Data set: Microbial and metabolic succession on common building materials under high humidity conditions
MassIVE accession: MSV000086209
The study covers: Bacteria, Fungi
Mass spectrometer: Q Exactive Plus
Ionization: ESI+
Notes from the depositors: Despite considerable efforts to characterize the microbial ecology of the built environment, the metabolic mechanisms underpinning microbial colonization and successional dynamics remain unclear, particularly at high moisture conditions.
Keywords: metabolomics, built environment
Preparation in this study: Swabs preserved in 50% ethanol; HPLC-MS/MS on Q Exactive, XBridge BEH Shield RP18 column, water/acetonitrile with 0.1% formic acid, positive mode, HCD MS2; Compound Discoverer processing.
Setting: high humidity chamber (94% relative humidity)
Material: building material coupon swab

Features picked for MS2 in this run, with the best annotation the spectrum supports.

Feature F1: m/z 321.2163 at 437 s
60.081;45%[C3H10N+] 69.070;3%[C5H9+] 70.066;1% 84.081;2%[C5H10N+] 86.097;2%[C5H12N+] 110.072;2% 120.081;19%[C8H10N+] 129.102;3%[C6H13N2O+] 146.059;6%[C9H8NO+] 157.049;5% 166.086;15%[C9H12NO2+] 192.065;7%[C10H10NO3+] 216.139;2%[C14H18NO+] 234.149;2%[C14H20NO2+] 305.102;7% 321.216;100%[C18H29N2O3+ precursor]
Best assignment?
Tentative composition C18H29N2O3+.

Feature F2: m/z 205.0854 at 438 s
57.071;12%[C4H9+] 87.044;17%[C4H7O2+] 128.951;3% 149.023;100%[C8H5O3+] 150.026;3% 163.940;13%
Identity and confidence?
The ion is C12H13O3+.

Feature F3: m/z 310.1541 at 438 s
70.062;6% 70.066;12%[C4H8N+] 72.917;7% 84.081;6%[C5H10N+] 86.097;8%[C5H12N+] 90.020;6% 100.866;5% 101.060;9%[C5H9O2+] 129.102;15%[C6H13N2O+] 194.060;10%[C13H8NO+] 196.075;48%[C13H10NO+] 221.107;51%[C15H13N2+] 222.114;55%[C15H14N2+•] 223.122;25%[C15H15N2+] 249.103;10%[C16H13N2O+] 264.113;11%[C16H14N3O+] 266.128;100%[C16H16N3O+] 310.154;49%[C18H20N3O2+ precursor]
Identity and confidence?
The ion is C18H20N3O2+.
